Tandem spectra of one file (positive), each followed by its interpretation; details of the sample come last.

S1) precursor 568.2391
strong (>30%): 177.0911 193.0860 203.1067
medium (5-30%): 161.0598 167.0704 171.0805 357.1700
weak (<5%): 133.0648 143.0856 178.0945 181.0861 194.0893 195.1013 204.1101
Ion C27H38NO12+, likely [M+NH4]+ of C27H34O12; structure open. Eluted at 3.2 min.
Peak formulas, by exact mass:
m/z 161.0598 C10H9O2+
m/z 167.0704 C9H11O3+
m/z 171.0805 C12H11O+
m/z 177.0911 C11H13O2+
m/z 193.0860 C11H13O3+
m/z 203.1067 C13H15O2+
m/z 357.1700 C21H25O5+

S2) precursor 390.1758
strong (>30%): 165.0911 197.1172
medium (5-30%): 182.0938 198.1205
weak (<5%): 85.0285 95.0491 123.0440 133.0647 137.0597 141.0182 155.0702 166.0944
Ion C17H28NO9+, likely [M+NH4]+ of C17H24O9; structure open. Likely class: Organooxygen compounds. Eluted at 3.1 min.
Peak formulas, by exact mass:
m/z 95.0491 C6H7O+
m/z 141.0182 C6H5O4+
m/z 165.0911 C10H13O2+
m/z 182.0938 C10H14O3+•
m/z 197.1172 C11H17O3+ (loss of C6H11NO6)

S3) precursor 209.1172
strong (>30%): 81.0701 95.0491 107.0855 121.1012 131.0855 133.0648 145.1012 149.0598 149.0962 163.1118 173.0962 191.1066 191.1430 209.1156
Level 3: related to the [M+H]+ ion of 8-[3-oxo-2-[(E)-pent-2-enyl]cyclopenten-1-yl]octanoic acid, CCC=CCC1=C(CCCCCCCC(=O)O)CCC1=O, with -C6H12 (-84.0939 Da). That gives C12H16O3 ([M+H]+). The scaffold is a hypothesis. Eluted at 2.9 min.
Peak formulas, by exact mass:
m/z 81.0701 C6H9+ (loss of C6H8O3)
m/z 95.0491 C6H7O+ (loss of C6H10O2)
m/z 107.0855 C8H11+ (loss of C4H6O3)
m/z 121.1012 C9H13+ (loss of C3H4O3)
m/z 131.0855 C10H11+ (loss of C2H6O3)
m/z 133.0648 C9H9O+ (loss of C3H8O2)
m/z 145.1012 C11H13+ (loss of CH2O2 + H2O)
m/z 149.0598 C9H9O2+ (loss of C3H8O)
m/z 149.0962 C10H13O+ (loss of C2H4O2)
m/z 163.1118 C11H15O+ (loss of CH2O2)
m/z 173.0962 C12H13O+ (loss of 2 H2O)
m/z 191.1066 C12H15O2+ (loss of H2O)
m/z 209.1156 precursor

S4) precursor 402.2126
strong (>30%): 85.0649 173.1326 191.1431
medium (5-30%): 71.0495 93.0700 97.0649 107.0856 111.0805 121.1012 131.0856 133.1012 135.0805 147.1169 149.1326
Ion C19H32NO8+, likely [M+NH4]+ of C19H28O8; structure open. Eluted at 2.9 min.
Peak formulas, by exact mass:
m/z 71.0495 C4H7O+
m/z 85.0649 C5H9O+
m/z 93.0700 C7H9+
m/z 97.0649 C6H9O+
m/z 107.0856 C8H11+
m/z 111.0805 C7H11O+
m/z 121.1012 C9H13+
m/z 131.0856 C10H11+
m/z 133.1012 C10H13+
m/z 135.0805 C9H11O+
m/z 147.1169 C11H15+
m/z 149.1326 C11H17+
m/z 173.1326 C13H17+
m/z 191.1431 C13H19O+

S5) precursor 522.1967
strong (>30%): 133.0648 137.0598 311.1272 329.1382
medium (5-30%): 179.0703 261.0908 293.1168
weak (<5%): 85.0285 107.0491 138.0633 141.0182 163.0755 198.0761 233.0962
Ion C25H32NO11+, likely [M+NH4]+ of C25H28O11; structure open. Likely class: Lignan glycosides. Eluted at 2.9 min.
Peak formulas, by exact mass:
m/z 107.0491 C7H7O+
m/z 133.0648 C9H9O+
m/z 137.0598 C8H9O2+
m/z 179.0703 C10H11O3+
m/z 198.0761 C9H12NO4+
m/z 261.0908 C18H13O2+
m/z 293.1168 C19H17O3+
m/z 311.1272 C19H19O4+
m/z 329.1382 C19H21O5+ (loss of C6H11NO6)

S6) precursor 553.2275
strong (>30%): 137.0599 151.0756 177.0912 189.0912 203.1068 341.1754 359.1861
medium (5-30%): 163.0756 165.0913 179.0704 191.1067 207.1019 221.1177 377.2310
Ion C27H37O12+, likely [M+H]+ of C27H36O12; structure open. Eluted at 3.2 min.
Peak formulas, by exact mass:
m/z 137.0599 C8H9O2+
m/z 151.0756 C9H11O2+
m/z 163.0756 C10H11O2+
m/z 165.0913 C10H13O2+
m/z 177.0912 C11H13O2+
m/z 179.0704 C10H11O3+
m/z 189.0912 C12H13O2+
m/z 191.1067 C12H15O2+
m/z 203.1068 C13H15O2+
m/z 207.1019 C12H15O3+
m/z 221.1177 C13H17O3+
m/z 341.1754 C21H25O4+
m/z 359.1861 C21H27O5+ (loss of C6H10O7)
m/z 377.2310 C22H33O5+ (loss of C5H4O7)

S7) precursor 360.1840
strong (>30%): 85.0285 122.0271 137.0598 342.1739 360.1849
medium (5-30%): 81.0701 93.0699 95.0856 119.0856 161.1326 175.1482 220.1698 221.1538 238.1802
Tentative composition C17H30NO5S+. Eluted at 2.9 min.
Peak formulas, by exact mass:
m/z 81.0701 C6H9+
m/z 85.0285 C4H5O2+
m/z 93.0699 C7H9+
m/z 95.0856 C7H11+
m/z 119.0856 C9H11+
m/z 122.0271 C3H8NO2S+
m/z 137.0598 C8H9O2+
m/z 161.1326 C12H17+ (loss of C5H13NO5S)
m/z 175.1482 C13H19+ (loss of C4H11NO5S)
m/z 220.1698 C14H22NO+ (loss of C3H8O4S)
m/z 221.1538 C14H21O2+ (loss of C3H9NO3S)
m/z 238.1802 C14H24NO2+ (loss of C3H6O3S)
m/z 342.1739 C17H28NO4S+ (loss of H2O)
m/z 360.1849 precursor

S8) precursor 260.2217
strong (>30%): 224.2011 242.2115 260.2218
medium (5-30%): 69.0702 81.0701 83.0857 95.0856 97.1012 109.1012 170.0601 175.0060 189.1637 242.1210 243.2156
Ion C14H30NO3+, likely [M+H]+ of C14H29NO3; structure open. Eluted at 3.0 min.
Peak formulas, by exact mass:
m/z 69.0702 C5H9+ (loss of C9H21NO3)
m/z 81.0701 C6H9+ (loss of C8H21NO3)
m/z 83.0857 C6H11+ (loss of C8H19NO3)
m/z 95.0856 C7H11+ (loss of C7H19NO3)
m/z 97.1012 C7H13+ (loss of C7H17NO3)
m/z 109.1012 C8H13+ (loss of C6H17NO3)
m/z 189.1637 C14H21+ (loss of H9NO3)
m/z 224.2011 C14H26NO+ (loss of 2 H2O)
m/z 242.2115 C14H28NO2+ (loss of H2O)
m/z 260.2218 precursor

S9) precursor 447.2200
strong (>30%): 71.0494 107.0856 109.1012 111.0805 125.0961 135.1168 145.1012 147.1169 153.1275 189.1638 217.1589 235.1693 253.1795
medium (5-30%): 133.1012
Ion formula C21H35O10+; adduct and structure open. Eluted at 3.0 min.
Peak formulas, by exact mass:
m/z 71.0494 C4H7O+
m/z 107.0856 C8H11+
m/z 109.1012 C8H13+
m/z 111.0805 C7H11O+
m/z 125.0961 C8H13O+
m/z 133.1012 C10H13+
m/z 135.1168 C10H15+
m/z 145.1012 C11H13+
m/z 147.1169 C11H15+
m/z 153.1275 C10H17O+
m/z 189.1638 C14H21+
m/z 217.1589 C15H21O+
m/z 235.1693 C15H23O2+
m/z 253.1795 C15H25O3+ (loss of C6H10O7)

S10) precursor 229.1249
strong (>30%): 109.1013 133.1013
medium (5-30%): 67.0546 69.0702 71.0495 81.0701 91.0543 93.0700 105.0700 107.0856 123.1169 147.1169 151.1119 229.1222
Ion formula C12H21O2S+; adduct and structure open. Eluted at 3.3 min.
Peak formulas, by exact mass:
m/z 67.0546 C5H7+ (loss of C7H14O2S)
m/z 69.0702 C5H9+ (loss of C7H12O2S)
m/z 71.0495 C4H7O+ (loss of C8H14OS)
m/z 81.0701 C6H9+ (loss of C6H12O2S)
m/z 91.0543 C7H7+ (loss of C5H14O2S)
m/z 93.0700 C7H9+ (loss of C5H12O2S)
m/z 105.0700 C8H9+ (loss of C4H12O2S)
m/z 107.0856 C8H11+ (loss of C4H10O2S)
m/z 109.1013 C8H13+ (loss of C4H8O2S)
m/z 123.1169 C9H15+ (loss of C3H6O2S)
m/z 133.1013 C10H13+ (loss of C2H8O2S)
m/z 147.1169 C11H15+ (loss of CH6O2S)
m/z 151.1119 C10H15O+ (loss of C2H6OS)

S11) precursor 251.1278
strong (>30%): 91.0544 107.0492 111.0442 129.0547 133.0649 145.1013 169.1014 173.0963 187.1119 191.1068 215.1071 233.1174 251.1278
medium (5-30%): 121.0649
Level 3: related to the [M+H-H2O]+ ion of Dihydroartemisinin, CC1CCC2C(C)C(O)OC3OC4(C)CCC1C32OO4, with -CH4 (-16.0313 Da). That gives C14H19O4+. Treat the relationship as a lead only. Eluted at 3.2 min.
Peak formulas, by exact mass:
m/z 91.0544 C7H7+ (loss of C7H12O4)
m/z 107.0492 C7H7O+ (loss of C7H12O3)
m/z 121.0649 C8H9O+ (loss of C6H10O3)
m/z 133.0649 C9H9O+ (loss of C5H10O3)
m/z 145.1013 C11H13+ (loss of C3H6O4)
m/z 169.1014 C13H13+ (loss of CH6O4)
m/z 173.0963 C12H13O+ (loss of C2H6O3)
m/z 187.1119 C13H15O+ (loss of CH2O2 + H2O)
m/z 191.1068 C12H15O2+ (loss of C2H4O2)
m/z 215.1071 C14H15O2+ (loss of 2 H2O)
m/z 233.1174 C14H17O3+ (loss of H2O)
m/z 251.1278 precursor

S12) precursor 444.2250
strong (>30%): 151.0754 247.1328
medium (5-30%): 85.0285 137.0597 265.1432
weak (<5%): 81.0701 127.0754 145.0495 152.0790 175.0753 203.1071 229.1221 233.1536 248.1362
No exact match. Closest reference: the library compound, COc1c(CCC(=O)O)cccc1OC1OC(CO)C(O)C(O)C1O ([M+NH4]+ 376.1602), shifted by +68.0626 (+C5H8). Ion C21H34NO9+, neutral C21H30O9. The link is tentative. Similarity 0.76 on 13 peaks. Eluted at 2.9 min.
Peak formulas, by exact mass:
m/z 81.0701 C6H9+
m/z 85.0285 C4H5O2+
m/z 137.0597 C8H9O2+
m/z 145.0495 C6H9O4+
m/z 151.0754 C9H11O2+
m/z 247.1328 C15H19O3+ (loss of C6H15NO6)
m/z 265.1432 C15H21O4+ (loss of C6H13NO5)

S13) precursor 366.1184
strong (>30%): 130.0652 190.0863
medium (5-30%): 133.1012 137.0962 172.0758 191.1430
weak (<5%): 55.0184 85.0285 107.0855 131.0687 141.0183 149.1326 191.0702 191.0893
Ion C17H20NO8+, likely [M+H]+ of C17H19NO8; structure open. Eluted at 2.8 min.
Peak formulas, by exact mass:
m/z 130.0652 C9H8N+
m/z 133.1012 C10H13+
m/z 137.0962 C9H13O+
m/z 172.0758 C11H10NO+ (loss of C6H10O7)
m/z 190.0863 C11H12NO2+ (loss of C6H8O6)
Possible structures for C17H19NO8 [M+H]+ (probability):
O=C(O)CCc1cn(C2OC(C(=O)O)C(O)C(O)C2O)c2ccccc12 (in silico) 12%
something else 88%

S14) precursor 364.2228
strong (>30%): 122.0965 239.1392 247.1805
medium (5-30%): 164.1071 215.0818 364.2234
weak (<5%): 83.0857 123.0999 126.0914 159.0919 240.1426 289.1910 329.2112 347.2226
Tentative composition C19H30N3O4+. Eluted at 3.1 min.
Peak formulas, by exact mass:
m/z 122.0965 C8H12N+
m/z 126.0914 C7H12NO+
m/z 164.1071 C10H14NO+
m/z 239.1392 C12H19N2O3+ (loss of C7H11NO)
m/z 247.1805 C15H23N2O+ (loss of C4H7NO3)
m/z 364.2234 precursor

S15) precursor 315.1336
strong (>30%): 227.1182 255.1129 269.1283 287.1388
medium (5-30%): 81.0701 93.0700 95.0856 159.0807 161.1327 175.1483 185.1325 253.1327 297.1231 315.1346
Ion C17H19N2O4+, likely [M+H]+ of C17H18N2O4; structure open. Eluted at 3.2 min.
Peak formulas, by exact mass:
m/z 81.0701 C6H9+
m/z 93.0700 C7H9+
m/z 95.0856 C7H11+
m/z 159.0807 C11H11O+ (loss of C6H8N2O3)
m/z 185.1325 C14H17+ (loss of C3H2N2O4)
m/z 227.1182 C14H15N2O+ (loss of C3H4O3)
m/z 253.1327 C16H17N2O+ (loss of CH2O3)
m/z 255.1129 C15H15N2O2+ (loss of C2H4O2)
m/z 269.1283 C16H17N2O2+ (loss of CH2O2)
m/z 287.1388 C16H19N2O3+ (loss of CO)
m/z 297.1231 C17H17N2O3+ (loss of H2O)
m/z 315.1346 precursor
Possible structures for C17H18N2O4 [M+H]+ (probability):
C=CC1=C(C)C(=O)NC1=Cc1[nH]c(C=O)c(CCC(=O)O)c1C 27%
C=CC1=C(C)C(=Cc2[nH]c(C=O)c(CCC(=O)O)c2C)NC1=O 6%
something else 67%

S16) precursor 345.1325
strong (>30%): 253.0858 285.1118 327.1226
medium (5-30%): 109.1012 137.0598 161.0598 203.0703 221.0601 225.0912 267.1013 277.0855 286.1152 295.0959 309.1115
Ion formula C19H21O6+; adduct and structure open. Eluted at 3.1 min.
Peak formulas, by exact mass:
m/z 109.1012 C8H13+
m/z 137.0598 C8H9O2+
m/z 161.0598 C10H9O2+ (loss of C9H12O4)
m/z 203.0703 C12H11O3+ (loss of C7H10O3)
m/z 225.0912 C15H13O2+ (loss of C4H8O4)
m/z 253.0858 C16H13O3+ (loss of C3H8O3)
m/z 267.1013 C17H15O3+ (loss of C2H6O3)
m/z 277.0855 C18H13O3+ (loss of CH8O3)
m/z 285.1118 C17H17O4+ (loss of C2H4O2)
m/z 295.0959 C18H15O4+ (loss of CH6O2)
m/z 309.1115 C19H17O4+ (loss of 2 H2O)
m/z 327.1226 C19H19O5+ (loss of H2O)

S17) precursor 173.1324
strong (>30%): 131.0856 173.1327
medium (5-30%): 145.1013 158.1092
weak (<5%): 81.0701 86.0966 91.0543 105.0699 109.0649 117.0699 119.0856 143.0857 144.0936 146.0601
Ion formula C13H17+; adduct and structure open. Eluted at 2.9 min.
Peak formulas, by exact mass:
m/z 81.0701 C6H9+ (loss of C7H8)
m/z 91.0543 C7H7+ (loss of C6H10)
m/z 105.0699 C8H9+ (loss of C5H8)
m/z 117.0699 C9H9+ (loss of C4H8)
m/z 119.0856 C9H11+ (loss of C4H6)
m/z 131.0856 C10H11+ (loss of C3H6)
m/z 143.0857 C11H11+ (loss of C2H6)
m/z 145.1013 C11H13+ (loss of C2H4)
m/z 158.1092 C12H14+•
m/z 173.1327 precursor
Possible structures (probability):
1,1,6-Trimethyl-1,2-dihydronaphthalene, Cc1ccc2c(c1)C=CCC2(C)C as [M+H]+ 19%
4,6,7-trimethyl-1,2,3,4-tetrahydronaphthalen-1-ol, Cc1cc2c(cc1C)C(O)CCC2C as [M+H-H2O]+ 9%
2,2,4,7-tetramethyl-1,3-dihydroinden-1-ol, Cc1ccc(C)c2c1CC(C)(C)C2O as [M+H-H2O]+ 5%
something else 67%

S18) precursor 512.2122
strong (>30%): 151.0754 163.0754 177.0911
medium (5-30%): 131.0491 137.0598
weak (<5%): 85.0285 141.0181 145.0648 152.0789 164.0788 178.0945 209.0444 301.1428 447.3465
Ion C24H34NO11+, likely [M+NH4]+ of C24H30O11; structure open. Eluted at 2.8 min.
Peak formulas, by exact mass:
m/z 131.0491 C9H7O+
m/z 137.0598 C8H9O2+
m/z 151.0754 C9H11O2+
m/z 163.0754 C10H11O2+
m/z 177.0911 C11H13O2+

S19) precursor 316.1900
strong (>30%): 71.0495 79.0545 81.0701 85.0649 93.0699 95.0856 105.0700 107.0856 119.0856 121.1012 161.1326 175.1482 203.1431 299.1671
Tentative composition C19H26NO3+. Eluted at 3.1 min.
Peak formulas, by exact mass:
m/z 71.0495 C4H7O+
m/z 79.0545 C6H7+
m/z 81.0701 C6H9+
m/z 85.0649 C5H9O+
m/z 93.0699 C7H9+
m/z 95.0856 C7H11+
m/z 105.0700 C8H9+
m/z 107.0856 C8H11+
m/z 119.0856 C9H11+ (loss of C10H15NO3)
m/z 121.1012 C9H13+ (loss of C10H13NO3)
m/z 161.1326 C12H17+ (loss of C7H9NO3)
m/z 175.1482 C13H19+ (loss of C6H7NO3)
m/z 203.1431 C14H19O+ (loss of C5H7NO2)

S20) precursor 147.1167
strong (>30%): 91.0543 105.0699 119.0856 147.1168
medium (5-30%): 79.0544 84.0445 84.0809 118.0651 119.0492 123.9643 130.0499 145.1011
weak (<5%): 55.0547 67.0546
Ion formula C11H15+; adduct and structure open. Possibly formed in the source. Eluted at 2.8 min.
Peak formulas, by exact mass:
m/z 55.0547 C4H7+ (loss of C7H8)
m/z 67.0546 C5H7+ (loss of C6H8)
m/z 79.0544 C6H7+ (loss of C5H8)
m/z 91.0543 C7H7+ (loss of C4H8)
m/z 105.0699 C8H9+ (loss of C3H6)
m/z 119.0856 C9H11+ (loss of C2H4)
m/z 147.1168 precursor

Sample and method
Sample origin: Homo sapiens
Mass spectrometer: Q Exactive
Study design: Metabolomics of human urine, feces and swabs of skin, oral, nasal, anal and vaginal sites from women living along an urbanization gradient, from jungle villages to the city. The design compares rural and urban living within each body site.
Clinical group: healthy
Material: urine
Extract: methanol
Method: C18 positive ESI, Q Exactive
Data set: Amerindians UrbanizationGradient
Keywords: feces, urine, skin, urban
MassIVE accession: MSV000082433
